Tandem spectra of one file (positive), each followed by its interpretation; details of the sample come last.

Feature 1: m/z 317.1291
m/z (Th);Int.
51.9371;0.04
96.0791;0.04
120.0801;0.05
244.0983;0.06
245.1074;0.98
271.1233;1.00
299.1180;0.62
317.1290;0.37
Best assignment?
Composition C20H17N2O2+; not identified further. Estimated probability 0.99. It comes off at 2.9 min.
Fragment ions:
  317.1290 = precursor
  299.1180 = C20H15N2O+ (H2O lost)
  271.1233 = C19H15N2+ (CH2O2 lost)
  245.1074 = C17H13N2+ (C3H4O2 lost)
  120.0801 = C8H10N+

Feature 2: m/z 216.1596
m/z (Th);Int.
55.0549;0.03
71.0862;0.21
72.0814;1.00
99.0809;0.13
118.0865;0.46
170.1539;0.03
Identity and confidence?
Likely formula C11H21NO3 ([M+H]+, ion C11H22NO3+). Likely class: Carboxylic acids and derivatives. Estimated probability 0.99. It comes off at 3.0 min.
Fragment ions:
  118.0865 = C5H12NO2+ (C6H10O lost)
  99.0809 = C6H11O+
  72.0814 = C4H10N+
  71.0862 = C5H11+

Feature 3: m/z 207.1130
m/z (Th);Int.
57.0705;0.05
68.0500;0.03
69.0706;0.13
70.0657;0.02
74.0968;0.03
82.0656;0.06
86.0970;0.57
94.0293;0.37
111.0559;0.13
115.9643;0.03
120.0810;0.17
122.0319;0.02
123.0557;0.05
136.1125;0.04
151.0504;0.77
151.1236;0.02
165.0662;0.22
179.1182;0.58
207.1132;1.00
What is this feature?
Composition C11H15N2O2+; not identified further. Estimated probability 0.99. It comes off at 3.0 min.
Fragment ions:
  207.1132 = precursor
  179.1182 = C10H15N2O+ (CO lost)
  165.0662 = C8H9N2O2+ (C3H6 lost)
  151.0504 = C7H7N2O2+ (C4H8 lost)
  136.1125 = C9H14N+ (C2HNO2 lost)
  123.0557 = C6H7N2O+ (C5H8O lost)
  120.0810 = C8H10N+ (C3H5NO2 lost)
  111.0559 = C5H7N2O+ (C6H8O lost)
  94.0293 = C5H4NO+
  86.0970 = C5H12N+
  82.0656 = C5H8N+
  69.0706 = C5H9+
  68.0500 = C4H6N+
  57.0705 = C4H9+

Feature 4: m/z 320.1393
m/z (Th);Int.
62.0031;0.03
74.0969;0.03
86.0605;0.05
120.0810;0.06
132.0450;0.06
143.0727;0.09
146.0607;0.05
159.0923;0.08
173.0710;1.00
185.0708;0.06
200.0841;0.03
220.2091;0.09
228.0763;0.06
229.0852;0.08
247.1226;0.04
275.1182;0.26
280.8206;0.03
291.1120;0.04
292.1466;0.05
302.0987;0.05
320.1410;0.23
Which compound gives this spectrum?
Composition C19H18N3O2+; not identified further. Estimated probability 0.94. It comes off at 3.0 min.
Fragment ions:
  320.1410 = precursor
  275.1182 = C18H15N2O+ (CH3NO lost)
  228.0763 = C12H10N3O2+ (C7H8 lost)
  185.0708 = C11H9N2O+
  173.0710 = C10H9N2O+
  159.0923 = C10H11N2+
  146.0607 = C9H8NO+
  132.0450 = C8H6NO+
  120.0810 = C8H10N+
  86.0605 = C4H8NO+

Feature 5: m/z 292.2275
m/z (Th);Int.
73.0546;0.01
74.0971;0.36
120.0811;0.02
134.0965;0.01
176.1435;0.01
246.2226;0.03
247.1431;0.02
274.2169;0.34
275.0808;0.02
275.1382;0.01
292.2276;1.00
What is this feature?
Composition C18H30NO2+; not identified further. Estimated probability 0.99. It comes off at 3.0 min.
Fragment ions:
  292.2276 = precursor
  274.2169 = C18H28NO+ (H2O lost)
  246.2226 = C17H28N+ (CH2O2 lost)
  120.0811 = C8H10N+
  74.0971 = C4H12N+

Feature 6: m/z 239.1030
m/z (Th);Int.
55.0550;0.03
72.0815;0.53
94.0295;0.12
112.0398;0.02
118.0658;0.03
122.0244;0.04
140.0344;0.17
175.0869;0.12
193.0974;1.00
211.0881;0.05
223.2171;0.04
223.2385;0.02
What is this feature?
Likely formula C11H14N2O4 ([M+H]+, ion C11H15N2O4+). Estimated probability 1.00. It comes off at 3.0 min.
Fragment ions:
  193.0974 = C10H13N2O2+ (CH2O2 lost)
  175.0869 = C10H11N2O+ (CH2O2 + H2O lost)
  140.0344 = C6H6NO3+ (C5H9NO lost)
  94.0295 = C5H4NO+
  72.0815 = C4H10N+
Candidates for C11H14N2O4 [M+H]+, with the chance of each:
  CC(C)C(NC(=O)c1cccc(=O)[nH]1)C(=O)O (8%)
  CC(C)C(NC(=O)c1ccc[nH]c1=O)C(=O)O (5%)
  something else (87%)

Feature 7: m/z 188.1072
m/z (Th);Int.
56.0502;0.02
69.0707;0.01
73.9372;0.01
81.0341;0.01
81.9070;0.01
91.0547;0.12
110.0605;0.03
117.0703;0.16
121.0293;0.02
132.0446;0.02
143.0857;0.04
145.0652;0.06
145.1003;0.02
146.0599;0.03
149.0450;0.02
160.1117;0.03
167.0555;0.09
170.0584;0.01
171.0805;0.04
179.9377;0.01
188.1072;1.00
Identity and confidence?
Composition C12H14NO+; not identified further. Estimated probability 0.99. It comes off at 3.0 min.
Fragment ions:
  188.1072 = precursor
  171.0805 = C12H11O+ (NH3 lost)
  160.1117 = C11H14N+ (CO lost)
  146.0599 = C9H8NO+ (C3H6 lost)
  145.0652 = C10H9O+ (C2H5N lost)
  143.0857 = C11H11+ (CH3NO lost)
  132.0446 = C8H6NO+ (C4H8 lost)
  117.0703 = C9H9+ (C3H5NO lost)
  110.0605 = C6H8NO+ (C6H6 lost)
  91.0547 = C7H7+ (C5H7NO lost)
  81.0341 = C5H5O+
  69.0707 = C5H9+
  56.0502 = C3H6N+

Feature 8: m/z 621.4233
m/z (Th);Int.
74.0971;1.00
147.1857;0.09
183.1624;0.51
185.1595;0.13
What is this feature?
Not annotated. It comes off at 3.0 min.

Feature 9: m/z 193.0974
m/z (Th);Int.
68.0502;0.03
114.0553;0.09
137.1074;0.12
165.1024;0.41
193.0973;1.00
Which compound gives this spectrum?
Composition C10H13N2O2+; not identified further. Estimated probability 0.99. May be an in-source fragment of scan 6. It comes off at 3.0 min.
Fragment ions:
  193.0973 = precursor
  165.1024 = C9H13N2O+ (CO lost)
  137.1074 = C8H13N2+ (C2O2 lost)
  114.0553 = C5H8NO2+ (C5H5N lost)
  68.0502 = C4H6N+

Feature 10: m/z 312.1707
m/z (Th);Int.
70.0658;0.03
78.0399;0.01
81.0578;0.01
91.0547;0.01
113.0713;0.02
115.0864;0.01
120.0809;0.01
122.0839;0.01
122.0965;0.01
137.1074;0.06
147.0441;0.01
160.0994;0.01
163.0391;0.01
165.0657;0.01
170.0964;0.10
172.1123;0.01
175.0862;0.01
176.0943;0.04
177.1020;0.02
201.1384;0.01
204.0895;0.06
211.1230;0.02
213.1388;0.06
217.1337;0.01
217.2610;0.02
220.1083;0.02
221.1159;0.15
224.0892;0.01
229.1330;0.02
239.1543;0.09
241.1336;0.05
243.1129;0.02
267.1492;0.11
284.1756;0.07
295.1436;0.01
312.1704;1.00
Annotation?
Composition C18H22N3O2+; not identified further. Estimated probability 0.98. It comes off at 3.0 min.
Fragment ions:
  312.1704 = precursor
  284.1756 = C17H22N3O+ (CO lost)
  267.1492 = C17H19N2O+ (CH3NO lost)
  243.1129 = C14H15N2O2+ (C4H7N lost)
  241.1336 = C15H17N2O+ (C3H5NO lost)
  239.1543 = C16H19N2+ (C2H3NO2 lost)
  229.1330 = C14H17N2O+ (C4H5NO lost)
  221.1159 = C11H15N3O2+•
  220.1083 = C11H14N3O2+ (C7H8 lost)
  217.1337 = C13H17N2O+ (C5H5NO lost)
  213.1388 = C14H17N2+ (C4H5NO2 lost)
  211.1230 = C14H15N2+
  204.0895 = C11H12N2O2+•
  201.1384 = C13H17N2+
  177.1020 = C10H13N2O+
  176.0943 = C10H12N2O+•
  175.0862 = C10H11N2O+
  172.1123 = C12H14N+
  170.0964 = C12H12N+
  147.0441 = C9H7O2+
  137.1074 = C8H13N2+
  122.0965 = C8H12N+
  120.0809 = C8H10N+
  115.0864 = C5H11N2O+
  113.0713 = C5H9N2O+
  91.0547 = C7H7+
  70.0658 = C4H8N+

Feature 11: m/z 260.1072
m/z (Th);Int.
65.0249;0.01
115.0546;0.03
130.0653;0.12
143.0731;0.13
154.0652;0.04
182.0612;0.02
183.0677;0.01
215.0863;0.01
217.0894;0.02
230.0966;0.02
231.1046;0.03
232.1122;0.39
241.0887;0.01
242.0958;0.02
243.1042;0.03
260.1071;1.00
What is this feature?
Likely formula C18H13NO ([M+H]+, ion C18H14NO+). Estimated probability 0.95. It comes off at 3.0 min.
Fragment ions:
  260.1071 = precursor
  232.1122 = C17H14N+ (CO lost)
  230.0966 = C17H12N+ (CH2O lost)
  182.0612 = C12H8NO+ (C6H6 lost)
  154.0652 = C11H8N+
  143.0731 = C10H9N+•
  130.0653 = C9H8N+
  115.0546 = C9H7+

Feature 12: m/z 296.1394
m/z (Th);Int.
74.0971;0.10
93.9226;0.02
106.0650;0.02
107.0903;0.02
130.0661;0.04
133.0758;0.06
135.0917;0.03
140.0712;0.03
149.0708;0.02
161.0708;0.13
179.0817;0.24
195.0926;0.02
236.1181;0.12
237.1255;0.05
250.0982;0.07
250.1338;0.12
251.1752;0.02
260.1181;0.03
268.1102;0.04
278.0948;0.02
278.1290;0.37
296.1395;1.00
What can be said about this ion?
Likely formula C17H17N3O2 ([M+H]+, ion C17H18N3O2+). Estimated probability 0.97. It comes off at 3.0 min.
Fragment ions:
  296.1395 = precursor
  278.1290 = C17H16N3O+ (H2O lost)
  260.1181 = C17H14N3+ (2 H2O lost)
  250.1338 = C16H16N3+ (CH2O2 lost)
  250.0982 = C15H12N3O+ (C2H6O lost)
  236.1181 = C15H14N3+ (C2H4O2 lost)
  195.0926 = C13H11N2+
  179.0817 = C9H11N2O2+
  161.0708 = C9H9N2O+
  149.0708 = C8H9N2O+
  140.0712 = C7H10NO2+
  135.0917 = C8H11N2+
  133.0758 = C8H9N2+
  130.0661 = C9H8N+
  106.0650 = C7H8N+

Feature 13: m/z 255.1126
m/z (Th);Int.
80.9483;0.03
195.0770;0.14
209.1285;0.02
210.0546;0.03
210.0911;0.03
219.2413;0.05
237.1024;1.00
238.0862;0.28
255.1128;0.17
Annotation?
Composition C15H15N2O2+; not identified further. Estimated probability 1.00. It comes off at 3.1 min.
Fragment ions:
  255.1128 = precursor
  238.0862 = C15H12NO2+ (NH3 lost)
  237.1024 = C15H13N2O+ (H2O lost)
Candidates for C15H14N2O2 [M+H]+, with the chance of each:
  2-(3-aminopropyl)benzo[de]isoquinoline-1,3-dione, NCCCN1C(=O)c2cccc3cccc(c23)C1=O (7%)
  3-[2-(1H-indol-3-yl)-2-oxoethylidene]piperidin-2-one, O=C1NCCCC1=CC(=O)c1c[nH]c2ccccc12 (6%)
  something else (87%)

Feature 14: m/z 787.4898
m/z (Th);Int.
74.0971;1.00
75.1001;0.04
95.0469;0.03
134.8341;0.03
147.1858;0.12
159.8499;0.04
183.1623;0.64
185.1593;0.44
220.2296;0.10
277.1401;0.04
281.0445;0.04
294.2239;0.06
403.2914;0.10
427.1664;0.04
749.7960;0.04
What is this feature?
No annotation. It comes off at 3.1 min.

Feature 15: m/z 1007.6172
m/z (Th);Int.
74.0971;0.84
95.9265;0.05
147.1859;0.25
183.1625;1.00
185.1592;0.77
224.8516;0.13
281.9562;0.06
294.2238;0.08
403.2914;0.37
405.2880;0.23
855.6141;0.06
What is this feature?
Unassigned. It comes off at 3.1 min.

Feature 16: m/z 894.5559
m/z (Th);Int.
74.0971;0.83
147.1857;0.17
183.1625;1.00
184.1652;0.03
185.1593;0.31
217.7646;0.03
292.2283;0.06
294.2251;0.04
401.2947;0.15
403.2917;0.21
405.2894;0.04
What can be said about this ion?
Unassigned. It comes off at 3.1 min.

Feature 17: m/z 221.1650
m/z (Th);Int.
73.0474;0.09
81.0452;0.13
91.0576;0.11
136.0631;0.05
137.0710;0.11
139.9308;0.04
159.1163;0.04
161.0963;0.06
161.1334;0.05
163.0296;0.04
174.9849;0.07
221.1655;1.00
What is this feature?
Composition C13H21N2O+; not identified further. Another ion of the same compound would help confirm this. Estimated probability 0.91. It comes off at 3.1 min.
Fragment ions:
  221.1655 = precursor
  161.1334 = C12H17+ (CH4N2O lost)
  161.0963 = C11H13O+ (C2H8N2 lost)
  159.1163 = C12H15+ (CH6N2O lost)
  137.0710 = C7H9N2O+ (C6H12 lost)
  136.0631 = C7H8N2O+•
  81.0452 = C4H5N2+

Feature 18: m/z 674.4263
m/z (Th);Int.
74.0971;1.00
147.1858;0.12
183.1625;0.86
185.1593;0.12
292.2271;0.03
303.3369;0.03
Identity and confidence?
No annotation. It comes off at 3.1 min.

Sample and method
Sample origin: Bacillus subtilis
Study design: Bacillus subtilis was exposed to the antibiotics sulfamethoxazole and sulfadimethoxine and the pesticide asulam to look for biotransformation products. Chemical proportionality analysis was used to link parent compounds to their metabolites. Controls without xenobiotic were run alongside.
Treatment: sulfadimethoxine
Dataset: ChemProp2-Xenobiotic Metabolism
